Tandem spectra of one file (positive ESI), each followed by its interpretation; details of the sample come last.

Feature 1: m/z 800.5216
184.0721:999 [C5H15NO4P+]
Annotation: Ion C46H75NO8P+, likely [M+H]+ of C46H74NO8P; structure open. Class: Glycerophospholipids. tR 9.4 min. CE 27.

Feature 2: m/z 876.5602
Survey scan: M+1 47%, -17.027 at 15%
599.4988:999 [C39H67O4+]
263.2346:51 [C18H31O+]
95.0850:51 [C7H11+]
577.5161:44 [C37H69O4+]
109.1005:41 [C8H13+]
Annotation: Level 3: PI 36:4 | C45H79O13P | [M+NH4]+. tR 9.4 min. CE 27.

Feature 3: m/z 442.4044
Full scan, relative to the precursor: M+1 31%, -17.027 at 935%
81.0694:999 [C6H9+]
109.1005:943 [C8H13+]
95.0850:866 [C7H11+]
121.1003:746 [C9H13+]
123.1161:640 [C9H15+]
135.1158:577 [C10H15+]
107.0849:482 [C8H11+]
93.0692:444 [C7H9+]
149.1313:394 [C11H17+]
147.1156:380 [C11H15+]
Annotation: Ion formula C30H52NO+; adduct and structure open. Class: Prenol lipids. tR 9.3 min. CE 27.

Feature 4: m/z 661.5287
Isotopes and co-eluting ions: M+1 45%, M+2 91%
184.0720:999 [C5H15NO4P+]
Annotation: Ion C36H74N2O6P+, likely [M+H]+ of C36H73N2O6P; structure open. Class: Sphingolipids. tR 9.4 min. CE 27.

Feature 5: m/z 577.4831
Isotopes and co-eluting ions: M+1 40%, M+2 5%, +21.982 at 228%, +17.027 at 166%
279.2297:999 [C18H31O2+]
95.0850:278 [C7H11+]
81.0695:232 [C6H9+]
109.1006:173 [C8H13+]
261.2194:168 [C18H29O+]
123.1160:141 [C9H15+]
137.1316:113 [C10H17+]
277.2140:90 [C18H29O2+]
135.1159:89 [C10H15+]
243.2089:88 [C18H27+]
Annotation: Tentative composition C36H65O5+. tR 9.4 min. CE 27.

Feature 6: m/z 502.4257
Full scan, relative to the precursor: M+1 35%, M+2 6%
109.1005:999 [C8H13+]
95.0850:776 [C7H11+]
121.1004:624 [C9H13+]
81.0694:616 [C6H9+]
123.1160:501 [C9H15+]
149.1315:492 [C11H17+]
107.0849:485 [C8H11+]
135.1160:461 [C10H15+]
177.1625:443 [C13H21+]
147.1158:365 [C11H15+]
Annotation: Ion formula C32H56NO3+; adduct and structure open. tR 9.3 min. CE 27.

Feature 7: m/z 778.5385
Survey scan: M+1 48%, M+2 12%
184.0721:999 [C5H15NO4P+]
Annotation: Ion C44H77NO8P+, likely [M+H]+ of C44H76NO8P; structure open. Class: Glycerophospholipids. tR 9.3 min. CE 27.

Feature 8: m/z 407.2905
130.0490:999 [C5H8NO3+]
129.0650:697 [C5H9N2O2+]
147.0754:685 [C5H11N2O3+]
95.0850:431 [C7H11+]
109.1005:392 [C8H13+]
121.1004:319 [C9H13+]
135.1159:311 [C10H15+]
81.0694:304 [C6H9+]
261.2192:289 [C18H29O+]
149.1315:261 [C11H17+]
Annotation: [M+H]+ of C23H38N2O4. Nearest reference: FA 18:3 amide of glutamine; the fit is partial. (N-acyl amide). tR 9.3 min. CE 27.

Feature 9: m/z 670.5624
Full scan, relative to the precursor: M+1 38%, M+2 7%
339.2867:999 [C21H39O3+]
119.0847:372 [C9H11+]
353.2660:328 [C21H37O4+]
617.5095:326 [C39H69O5+ (loss of 2 H2O + NH3)]
279.2296:276 [C18H31O2+]
261.2192:113 [C18H29O+]
635.5199:110 [C39H71O6+ (loss of H2O + NH3)]
371.2761:98 [C21H39O5+]
337.2711:79 [C21H37O3+]
95.0849:71 [C7H11+]
Annotation: Ion formula C39H76NO7+; adduct and structure open. tR 9.4 min. CE 27.

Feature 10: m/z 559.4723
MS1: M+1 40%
95.0850:999 [C7H11+]
81.0694:806 [C6H9+]
279.2298:652 [C18H31O2+]
109.1006:542 [C8H13+]
123.1160:453 [C9H15+]
137.1316:310 [C10H17+]
559.4689:258 [C36H63O4+ precursor]
173.1312:218 [C13H17+]
121.1004:179 [C9H13+]
149.1315:163 [C11H17+]
Annotation: Tentative composition C36H63O4+. tR 9.4 min. CE 27.

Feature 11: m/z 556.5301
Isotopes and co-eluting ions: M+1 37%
556.5261:999 [C34H70NO4+ precursor]
300.2874:212 [C18H38NO2+]
283.2610:182 [C18H35O2+]
494.4897:30 [C32H64NO2+ (loss of C2H6O2)]
328.3186:25 [C20H42NO2+]
255.2299:19 [C16H31O2+]
256.2617:12 [C16H34NO+]
Annotation: Tentative composition C34H70NO4+. Class: Fatty Acyls. tR 9.3 min. CE 27.

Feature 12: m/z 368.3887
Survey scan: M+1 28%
368.3858:999 [C24H50NO+ precursor]
228.2304:16 [C14H30NO+]
200.1994:14 [C12H26NO+]
Annotation: Ion C24H50NO+, likely [M+H]+ of C24H49NO; structure open. tR 9.4 min. CE 27.

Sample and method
Source: Helicoverpa armigera
Mass spectrometer: Thermo Fusion Tribrid Orbitrap
Study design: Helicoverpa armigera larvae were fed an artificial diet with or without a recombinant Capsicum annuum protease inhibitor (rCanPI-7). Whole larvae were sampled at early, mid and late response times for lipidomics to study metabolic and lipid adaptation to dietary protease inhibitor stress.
Medium: artificial diet
Material: whole larvae
Treatment: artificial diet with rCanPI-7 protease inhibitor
Time: late response (48 h)
Method: positive mode
Dataset: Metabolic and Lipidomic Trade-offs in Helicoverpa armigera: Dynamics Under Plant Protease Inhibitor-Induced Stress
